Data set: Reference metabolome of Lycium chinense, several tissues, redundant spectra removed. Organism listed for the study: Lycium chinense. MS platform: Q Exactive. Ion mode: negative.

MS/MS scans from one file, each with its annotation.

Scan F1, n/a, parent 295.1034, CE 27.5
• 295.1034  1000 C11H19O9- (precursor)
• 269.0001  47
• 179.0558  33
• 164.9637  34
• 161.0453  59 C6H9O5-
• 156.9991  69 C2H5O8-
• 145.9947  75
• 136.9400  38
• 133.0506  40 C5H9O4-
• 119.0351  306 C4H7O4-
• 113.0245  189 C5H5O3-
• 101.0245  343 C4H5O3-
• 89.0244  641 C3H5O3-
• 87.0089  39 C3H3O3-
• 85.0295  140 C4H5O2-
• 83.0138  40 C4H3O2-
• 78.9591  43
• 72.9931  51 C2HO3-
• 71.0138  505 C3H3O2-
• 61.9883  173
• 59.0138  953 C2H3O2-
• 58.0060  44
Annotation?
Composition C11H19O9-; not identified further. Confidence 1.00.

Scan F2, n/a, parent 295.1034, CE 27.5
• 295.1034  1000 C11H19O9- (precursor)
• 179.0558  43 C6H11O6-
• 161.0455  31
• 119.0350  285 C4H7O4-
• 113.0246  189 C5H5O3-
• 101.0245  253 C4H5O3-
• 95.0139  30
• 89.0245  577 C3H5O3-
• 85.0295  92 C4H5O2-
• 72.9931  29
• 71.0138  495 C3H3O2-
• 59.0138  935 C2H3O2-
• 58.0059  39
What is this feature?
C11H19O9-; most likely C11H20O9 as [M-H]-. No structure assigned. Confidence 0.99.

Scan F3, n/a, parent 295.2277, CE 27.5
• 295.2276  1000 C18H31O3- (precursor)
• 278.2207  14
• 277.2172  261 C18H29O2-
• 196.1422  21
• 195.1389  279 C12H19O2-
• 183.1391  32 C11H19O2-
• 179.1441  18 C12H19O-
• 113.0970  26 C7H13O-
• 59.0137  23 C2H3O2-
• 57.0344  12 C3H5O-
Annotation?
Composition C18H31O3-; not identified further. Likely class: Fatty Acyls. Confidence 1.00.

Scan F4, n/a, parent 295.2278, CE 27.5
• 295.2277  1000 C18H31O3- (precursor)
• 278.2206  60
• 277.2172  734 C18H29O2-
• 183.1028  33
• 172.1053  25
• 171.1027  611 C9H15O3-
• 141.1285  23
What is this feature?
FA 18:2;O, C18H32O3, [M-H]- (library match).

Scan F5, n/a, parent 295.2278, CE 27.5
• 295.2278  1000 C18H31O3- (precursor)
• 277.2169  23
• 249.2226  69 C17H29O-
• 240.8163  6
• 225.2356  7
• 171.1016  8
• 155.1443  36 C10H19O-
• 141.1286  83 C9H17O-
• 127.1132  12 C8H15O-
• 118.9438  6
• 98.9639  11
• 98.9560  62
• 96.9599  12
• 72.9933  7 C2HO3-
• 71.0138  12 C3H3O2-
• 59.0138  40 C2H3O2-
Best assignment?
Composition C18H31O3-; not identified further. Likely class: Fatty Acyls. Confidence 1.00.

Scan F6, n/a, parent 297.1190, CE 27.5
• 297.1188  138 C11H21O9- (precursor)
• 237.0977  150 C9H17O7-
• 179.0561  46 C6H11O6-
• 161.0453  102 C6H9O5-
• 135.0663  102 C5H11O4-
• 119.0350  96 C4H7O4-
• 113.0245  93 C5H5O3-
• 101.0244  173 C4H5O3-
• 89.0244  230 C3H5O3-
• 85.0295  85 C4H5O2-
• 73.0294  53 C3H5O2-
• 71.0138  223 C3H3O2-
• 59.0138  1000 C2H3O2-
Best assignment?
Composition C11H21O9-; not identified further. Confidence 1.00.

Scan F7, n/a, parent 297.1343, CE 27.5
• 297.1341  1000 C15H21O6- (precursor)
• 253.1443  275 C14H21O4-
• 223.1342  36 C13H19O3-
• 209.1182  214 C12H17O3-
• 191.1079  31 C12H15O2-
• 181.1230  56 C11H17O2-
• 179.1078  131 C11H15O2-
• 151.1127  140 C10H15O-
• 151.0767  27 C9H11O2-
• 149.0974  32 C10H13O-
• 139.0764  78 C8H11O2-
• 125.0606  24 C7H9O2-
• 109.0657  45 C7H9O-
• 101.0609  106 C5H9O2-
• 99.0452  41 C5H7O2-
• 87.0450  31 C4H7O2-
• 85.0294  33 C4H5O2-
• 73.0295  258 C3H5O2-
• 71.0500  42 C4H7O-
• 71.0138  67 C3H3O2-
• 59.0138  121 C2H3O2-
• 57.0344  35 C3H5O-
Best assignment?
Composition C15H21O6-; not identified further. Confidence 1.00.

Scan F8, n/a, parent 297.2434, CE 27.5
• 297.2433  1000 C18H33O3- (precursor)
• 295.2274  5
• 280.2349  6
• 279.2330  64 C18H31O2-
• 269.2484  13
• 253.2528  11
• 184.0177  6
• 183.0119  54
• 171.1028  34 C9H15O3-
• 155.1078  23 C9H15O2-
• 153.0919  5 C9H13O2-
• 139.1123  5 C9H15O-
• 59.0138  19 C2H3O2-
Best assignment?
Composition C18H33O3-; not identified further. Confidence 1.00.
